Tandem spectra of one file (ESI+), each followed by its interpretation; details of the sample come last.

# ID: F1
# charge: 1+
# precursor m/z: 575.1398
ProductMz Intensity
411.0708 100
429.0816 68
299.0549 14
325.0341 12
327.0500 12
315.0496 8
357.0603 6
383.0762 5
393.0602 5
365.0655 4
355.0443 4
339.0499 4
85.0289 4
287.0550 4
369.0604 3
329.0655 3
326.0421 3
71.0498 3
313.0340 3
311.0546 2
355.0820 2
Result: Likely formula C27H26O14 ([M+H]+, ion C27H27O14+). Likely class: Flavonoids. (p = 0.98). Eluted at 5.1 min.
Peak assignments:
- 429.0816 C21H17O10+
- 411.0708 C21H15O9+
- 393.0602 C21H13O8+
- 383.0762 C20H15O8+
- 365.0655 C20H13O7+
- 357.0603 C18H13O8+
- 355.0443 C18H11O8+
- 339.0499 C18H11O7+
- 327.0500 C17H11O7+
- 325.0341 C17H9O7+
- 315.0496 C16H11O7+
- 299.0549 C16H11O6+

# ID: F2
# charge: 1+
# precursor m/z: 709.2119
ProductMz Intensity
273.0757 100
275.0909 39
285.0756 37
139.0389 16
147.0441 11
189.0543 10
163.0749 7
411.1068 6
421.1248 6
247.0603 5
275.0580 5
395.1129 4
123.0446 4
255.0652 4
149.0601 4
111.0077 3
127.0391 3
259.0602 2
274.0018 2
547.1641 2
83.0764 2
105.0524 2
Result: Likely formula C36H36O15 ([M+H]+, ion C36H37O15+). Likely class: Flavonoids. (p = 0.99). Eluted at 3.9 min.
Peak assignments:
- 411.1068 C22H19O8+
- 395.1129 C22H19O7+
- 285.0756 C16H13O5+
- 275.0909 C15H15O5+
- 273.0757 C15H13O5+
- 247.0603 C13H11O5+
- 189.0543 C11H9O3+
- 163.0749 C10H11O2+
- 147.0441 C9H7O2+
- 139.0389 C7H7O3+
Chance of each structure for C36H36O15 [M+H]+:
- 12% OCC1OC(Oc2cc(O)cc3c2C(c2c(O)cc(O)c4c2OC(c2ccc(O)c(O)c2)CC4)CC(c2ccc(O)c(O)c2)O3)C(O)C(O)C1O (in silico)
- 88% other

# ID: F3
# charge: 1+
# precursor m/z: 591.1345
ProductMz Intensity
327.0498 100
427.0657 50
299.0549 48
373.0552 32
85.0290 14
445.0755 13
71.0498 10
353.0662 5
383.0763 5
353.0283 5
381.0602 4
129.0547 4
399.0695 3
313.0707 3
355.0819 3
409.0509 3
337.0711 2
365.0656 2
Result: Likely formula C27H26O15 ([M+H]+, ion C27H27O15+). (p = 0.94). Eluted at 4.7 min.
Peak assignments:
- 445.0755 C21H17O11+
- 427.0657 C21H15O10+
- 383.0763 C20H15O8+
- 373.0552 C18H13O9+
- 353.0662 C19H13O7+
- 327.0498 C17H11O7+
- 299.0549 C16H11O6+
- 85.0290 C4H5O2+
- 71.0498 C4H7O+

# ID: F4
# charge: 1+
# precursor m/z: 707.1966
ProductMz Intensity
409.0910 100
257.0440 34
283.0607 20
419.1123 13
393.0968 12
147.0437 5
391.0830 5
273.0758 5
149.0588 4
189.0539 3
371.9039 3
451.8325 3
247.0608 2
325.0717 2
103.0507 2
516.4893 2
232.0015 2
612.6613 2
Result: Likely formula C36H34O15 ([M+H]+, ion C36H35O15+). (p = 0.90). Eluted at 3.7 min.
Peak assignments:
- 419.1123 C24H19O7+
- 409.0910 C22H17O8+
- 393.0968 C22H17O7+
- 391.0830 C22H15O7+
- 283.0607 C16H11O5+
- 273.0758 C15H13O5+
- 257.0440 C14H9O5+
- 147.0437 C9H7O2+
Chance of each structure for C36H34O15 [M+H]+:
- 12% OCC1OC(OC2=Cc3c(O)cc(O)c(C4c5c(O)cc(O)cc5OC(c5ccc(O)cc5)C4O)c3OC2c2ccc(O)cc2)C(O)C(O)C1O
- 7% OCC1OC(OC2C3c4c(O)cc(O)cc4OC2(c2ccc(O)cc2)Oc2cc(O)c4c(c23)OC(c2ccc(O)cc2)C(O)C4)C(O)C(O)C1O (in silico)
- 6% OCC1OC(OC2Cc3c(O)cc4c(c3OC2c2ccc(O)cc2)C2c3c(O)cc(O)cc3OC(c3ccc(O)cc3)(O4)C2O)C(O)C(O)C1O
- 75% other

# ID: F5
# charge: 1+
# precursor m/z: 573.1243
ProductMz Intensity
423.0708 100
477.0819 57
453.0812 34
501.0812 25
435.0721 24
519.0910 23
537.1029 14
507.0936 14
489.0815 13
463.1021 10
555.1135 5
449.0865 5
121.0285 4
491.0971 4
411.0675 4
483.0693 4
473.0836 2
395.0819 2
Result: The ion is C27H25O14+. (p = 0.92). Eluted at 4.8 min.
Peak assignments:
- 555.1135 C27H23O13+ loss of H2O
- 537.1029 C27H21O12+ loss of 2 H2O
- 519.0910 C27H19O11+ loss of 3 H2O
- 507.0936 C26H19O11+ loss of CH6O3
- 501.0812 C27H17O10+ loss of H8O4
- 491.0971 C26H19O10+ loss of CH6O4
- 489.0815 C26H17O10+ loss of CH8O4
- 483.0693 C27H15O9+ loss of H10O5
- 477.0819 C25H17O10+ loss of C2H8O4
- 463.1021 C25H19O9+
- 453.0812 C23H17O10+
- 449.0865 C24H17O9+
- 435.0721 C23H15O9+
- 423.0708 C22H15O9+
- 121.0285 C7H5O2+

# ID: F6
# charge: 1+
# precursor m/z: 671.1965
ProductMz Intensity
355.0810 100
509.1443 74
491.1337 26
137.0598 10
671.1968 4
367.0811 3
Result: The ion is C33H35O15+. (p = 1.00). Eluted at 4.7 min.
Peak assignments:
- 671.1968 C33H35O15+ precursor
- 509.1443 C27H25O10+
- 491.1337 C27H23O9+
- 355.0810 C19H15O7+
- 137.0598 C8H9O2+

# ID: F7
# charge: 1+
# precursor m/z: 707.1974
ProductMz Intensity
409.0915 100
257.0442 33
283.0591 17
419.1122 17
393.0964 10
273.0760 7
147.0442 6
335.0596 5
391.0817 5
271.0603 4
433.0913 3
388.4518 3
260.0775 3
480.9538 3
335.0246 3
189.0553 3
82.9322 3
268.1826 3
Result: Likely formula C36H34O15 ([M+H]+, ion C36H35O15+). (p = 0.90). Eluted at 1.9 min.
Peak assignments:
- 419.1122 C24H19O7+
- 409.0915 C22H17O8+
- 393.0964 C22H17O7+
- 391.0817 C22H15O7+
- 335.0596 C12H15O11+
- 283.0591 C16H11O5+
- 273.0760 C15H13O5+
- 257.0442 C14H9O5+
- 147.0442 C9H7O2+
Chance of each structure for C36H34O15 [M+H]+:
- 12% OCC1OC(OC2=Cc3c(O)cc(O)c(C4c5c(O)cc(O)cc5OC(c5ccc(O)cc5)C4O)c3OC2c2ccc(O)cc2)C(O)C(O)C1O
- 7% OCC1OC(OC2C3c4c(O)cc(O)cc4OC2(c2ccc(O)cc2)Oc2cc(O)c4c(c23)OC(c2ccc(O)cc2)C(O)C4)C(O)C(O)C1O (in silico)
- 6% OCC1OC(OC2Cc3c(O)cc4c(c3OC2c2ccc(O)cc2)C2c3c(O)cc(O)cc3OC(c3ccc(O)cc3)(O4)C2O)C(O)C(O)C1O
- 75% other

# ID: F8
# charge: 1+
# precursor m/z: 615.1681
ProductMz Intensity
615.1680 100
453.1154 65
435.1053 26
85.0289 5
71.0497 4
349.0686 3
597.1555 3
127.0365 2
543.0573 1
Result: Likely formula C28H32O14 ([M+Na]+, ion C28H32NaO14+). Likely class: Flavonoids. (p = 0.99). Eluted at 4.7 min.
Peak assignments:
- 615.1680 C28H32NaO14+ precursor
- 597.1555 C28H30NaO13+ loss of H2O
- 453.1154 C22H22NaO9+
- 435.1053 C22H20NaO8+
- 349.0686 C18H14NaO6+
- 85.0289 C4H5O2+
- 71.0497 C4H7O+

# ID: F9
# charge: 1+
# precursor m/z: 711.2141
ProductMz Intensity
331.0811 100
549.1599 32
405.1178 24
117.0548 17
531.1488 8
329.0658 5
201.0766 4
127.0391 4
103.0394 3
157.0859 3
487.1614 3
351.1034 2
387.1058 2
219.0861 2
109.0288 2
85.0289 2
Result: Likely formula C32H38O18 ([M+H]+, ion C32H39O18+). Likely class: Flavonoids. (p = 0.95). Eluted at 5.3 min.
Peak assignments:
- 549.1599 C26H29O13+
- 531.1488 C26H27O12+
- 405.1178 C20H21O9+
- 331.0811 C17H15O7+
- 329.0658 C17H13O7+
- 117.0548 C5H9O3+

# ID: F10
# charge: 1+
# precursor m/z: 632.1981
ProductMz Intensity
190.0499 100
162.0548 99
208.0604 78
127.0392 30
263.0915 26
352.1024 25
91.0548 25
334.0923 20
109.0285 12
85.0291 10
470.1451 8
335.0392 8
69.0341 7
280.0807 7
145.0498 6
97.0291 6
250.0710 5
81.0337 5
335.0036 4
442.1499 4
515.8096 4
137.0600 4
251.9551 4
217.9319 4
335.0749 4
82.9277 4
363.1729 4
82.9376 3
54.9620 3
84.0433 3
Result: The ion is C30H34NO14+. (p = 0.93). Eluted at 5.3 min.
Peak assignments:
- 470.1451 C24H24NO9+
- 442.1499 C23H24NO8+
- 352.1024 C16H18NO8+
- 335.0392 C15H11O9+
- 334.0923 C16H16NO7+
- 280.0807 C13H14NO6+
- 263.0915 C14H15O5+
- 250.0710 C12H12NO5+
- 208.0604 C10H10NO4+
- 190.0499 C10H8NO3+
- 162.0548 C9H8NO2+
- 145.0498 C6H9O4+
- 137.0600 C8H9O2+
- 127.0392 C6H7O3+
- 109.0285 C6H5O2+
- 97.0291 C5H5O2+
- 91.0548 C7H7+
- 85.0291 C4H5O2+
- 81.0337 C5H5O+
- 69.0341 C4H5O+

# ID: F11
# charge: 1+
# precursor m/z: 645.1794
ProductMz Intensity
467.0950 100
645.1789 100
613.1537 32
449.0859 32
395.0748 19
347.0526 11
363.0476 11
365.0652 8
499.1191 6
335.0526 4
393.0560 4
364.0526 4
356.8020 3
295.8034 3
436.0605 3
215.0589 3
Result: Likely formula C29H34O15 ([M+Na]+, ion C29H34NaO15+). Likely class: Flavonoids. (p = 0.99). Eluted at 5.4 min.
Peak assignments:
- 645.1789 C29H34NaO15+ precursor
- 613.1537 C28H30NaO14+ loss of CH4O
- 499.1191 C23H24NaO11+
- 467.0950 C22H20NaO10+
- 449.0859 C22H18NaO9+
- 363.0476 C18H12NaO7+
- 347.0526 C18H12NaO6+

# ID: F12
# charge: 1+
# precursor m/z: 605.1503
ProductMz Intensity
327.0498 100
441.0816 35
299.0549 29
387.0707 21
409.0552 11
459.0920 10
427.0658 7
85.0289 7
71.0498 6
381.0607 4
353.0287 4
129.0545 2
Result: Likely formula C28H28O15 ([M+H]+, ion C28H29O15+). Likely class: Naphthacenes. (p = 0.93). Eluted at 5.1 min.
Peak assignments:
- 459.0920 C22H19O11+
- 441.0816 C22H17O10+
- 427.0658 C21H15O10+
- 409.0552 C21H13O9+
- 387.0707 C19H15O9+
- 381.0607 C20H13O8+
- 327.0498 C17H11O7+
- 299.0549 C16H11O6+
- 85.0289 C4H5O2+
- 71.0498 C4H7O+
Chance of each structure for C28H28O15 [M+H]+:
- 44% 8-demethyl-8-rhamnosyl-tetracenomycin C, COC(=O)c1c(OC2OC(C)C(O)C(O)C2O)cc2cc3c(c(O)c2c1C)C(=O)C1(O)C(=O)C=C(OC)C(O)C1(O)C3=O
- 56% other

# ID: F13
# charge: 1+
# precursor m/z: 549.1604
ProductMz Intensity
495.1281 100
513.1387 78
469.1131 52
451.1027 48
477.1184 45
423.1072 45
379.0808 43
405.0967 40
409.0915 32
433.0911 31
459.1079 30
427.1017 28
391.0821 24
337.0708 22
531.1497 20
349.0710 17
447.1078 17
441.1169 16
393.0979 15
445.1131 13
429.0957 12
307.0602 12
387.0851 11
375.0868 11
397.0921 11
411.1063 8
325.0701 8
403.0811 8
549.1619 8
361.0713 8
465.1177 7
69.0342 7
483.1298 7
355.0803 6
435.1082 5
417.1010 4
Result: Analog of Isoviolanthin (CC1OC(c2c(O)c(C3OC(CO)C(O)C(O)C3O)c3oc(-c4ccc(O)cc4)cc(=O)c3c2O)C(O)C(O)C1O); mass difference -30.0106, -CH2O. That gives C26H28O13 ([M+H]+). The link is tentative. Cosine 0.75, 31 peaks. Eluted at 4.6 min.
Peak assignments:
- 549.1619 C26H29O13+ precursor
- 531.1497 C26H27O12+ loss of H2O
- 513.1387 C26H25O11+ loss of 2 H2O
- 495.1281 C26H23O10+ loss of 3 H2O
- 477.1184 C26H21O9+ loss of H8O4
- 469.1131 C24H21O10+ loss of C2H8O3
- 459.1079 C26H19O8+ loss of H10O5
- 451.1027 C24H19O9+ loss of C2H10O4
- 447.1078 C25H19O8+
- 445.1131 C22H21O10+
- 441.1169 C23H21O9+
- 433.0911 C24H17O8+
- 429.0957 C25H17O7+
- 427.1017 C22H19O9+
- 423.1072 C23H19O8+
- 417.1010 C17H21O12+
- 411.1063 C22H19O8+
- 405.0967 C23H17O7+
- 397.0921 C21H17O8+
- 387.0851 C23H15O6+
- 355.0803 C19H15O7+
- 337.0708 C19H13O6+
- 325.0701 C18H13O6+
- 307.0602 C18H11O5+
- 69.0342 C4H5O+

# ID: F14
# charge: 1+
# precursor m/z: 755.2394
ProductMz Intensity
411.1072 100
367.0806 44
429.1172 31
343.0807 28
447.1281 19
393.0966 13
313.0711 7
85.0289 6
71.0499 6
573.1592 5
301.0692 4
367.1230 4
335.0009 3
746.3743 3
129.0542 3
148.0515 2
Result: Likely formula C34H42O19 ([M+H]+, ion C34H43O19+). Likely class: Flavonoids. (p = 0.99). Eluted at 4.4 min.
Peak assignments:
- 573.1592 C28H29O13+
- 447.1281 C22H23O10+
- 429.1172 C22H21O9+
- 411.1072 C22H19O8+
- 393.0966 C22H17O7+
- 367.0806 C20H15O7+
- 343.0807 C18H15O7+
- 313.0711 C17H13O6+
- 85.0289 C4H5O2+
- 71.0499 C4H7O+

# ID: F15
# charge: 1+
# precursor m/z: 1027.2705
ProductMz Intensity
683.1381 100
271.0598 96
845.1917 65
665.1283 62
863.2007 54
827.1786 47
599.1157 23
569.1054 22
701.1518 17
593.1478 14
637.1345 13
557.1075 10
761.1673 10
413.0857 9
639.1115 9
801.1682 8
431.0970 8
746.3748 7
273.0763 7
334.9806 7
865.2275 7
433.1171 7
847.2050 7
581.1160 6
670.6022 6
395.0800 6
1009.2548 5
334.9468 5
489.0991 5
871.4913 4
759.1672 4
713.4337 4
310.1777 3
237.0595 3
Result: The ion is C48H51O25+. Likely class: Flavonoids. (p = 0.94). Eluted at 4.2 min.
Peak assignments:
- 863.2007 C42H39O20+
- 847.2050 C42H39O19+
- 845.1917 C42H37O19+
- 801.1682 C40H33O18+
- 701.1518 C36H29O15+
- 683.1381 C36H27O14+
- 665.1283 C36H25O13+
- 639.1115 C34H23O13+
- 599.1157 C14H31O25+
- 581.1160 C25H25O16+
- 489.0991 C30H17O7+
- 433.1171 C14H25O15+
- 431.0970 C21H19O10+
- 413.0857 C21H17O9+
- 273.0763 C15H13O5+
- 271.0598 C15H11O5+

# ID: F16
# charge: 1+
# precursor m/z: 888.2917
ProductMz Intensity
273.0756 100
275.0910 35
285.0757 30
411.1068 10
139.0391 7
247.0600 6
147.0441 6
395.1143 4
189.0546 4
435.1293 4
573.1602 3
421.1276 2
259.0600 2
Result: Likely formula C42H46O20 ([M+NH4]+, ion C42H50NO20+). Likely class: Flavonoids. (p = 0.96). Eluted at 4.1 min.
Peak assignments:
- 411.1068 C22H19O8+
- 395.1143 C22H19O7+
- 285.0757 C16H13O5+
- 275.0910 C15H15O5+
- 273.0756 C15H13O5+
- 247.0600 C13H11O5+
- 147.0441 C9H7O2+
- 139.0391 C7H7O3+

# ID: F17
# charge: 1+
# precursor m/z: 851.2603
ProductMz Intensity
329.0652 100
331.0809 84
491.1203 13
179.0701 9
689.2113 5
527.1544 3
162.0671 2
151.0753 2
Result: Likely formula C39H46O21 ([M+H]+, ion C39H47O21+). Likely class: Flavonoids. (p = 0.91). Eluted at 4.5 min.
Peak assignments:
- 491.1203 C23H23O12+
- 331.0809 C17H15O7+
- 329.0652 C17H13O7+
- 179.0701 C10H11O3+

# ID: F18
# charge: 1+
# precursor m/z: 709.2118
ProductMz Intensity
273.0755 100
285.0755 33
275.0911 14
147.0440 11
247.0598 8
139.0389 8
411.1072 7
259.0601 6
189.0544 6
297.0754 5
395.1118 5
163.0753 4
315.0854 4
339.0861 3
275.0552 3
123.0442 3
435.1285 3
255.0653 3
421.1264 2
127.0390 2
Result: Likely formula C36H36O15 ([M+H]+, ion C36H37O15+). Likely class: Flavonoids. (p = 0.99). Eluted at 4.7 min.
Peak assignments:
- 411.1072 C22H19O8+
- 395.1118 C22H19O7+
- 297.0754 C17H13O5+
- 285.0755 C16H13O5+
- 275.0911 C15H15O5+
- 273.0755 C15H13O5+
- 259.0601 C14H11O5+
- 247.0598 C13H11O5+
- 189.0544 C11H9O3+
- 147.0440 C9H7O2+
- 139.0389 C7H7O3+
Chance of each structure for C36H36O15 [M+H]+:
- 12% OCC1OC(Oc2cc(O)cc3c2C(c2c(O)cc(O)c4c2OC(c2ccc(O)c(O)c2)CC4)CC(c2ccc(O)c(O)c2)O3)C(O)C(O)C1O (in silico)
- 88% other

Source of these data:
Organism: Schizachyrium scoparium
Mass spectrometer: Orbitrap Fusion
Sample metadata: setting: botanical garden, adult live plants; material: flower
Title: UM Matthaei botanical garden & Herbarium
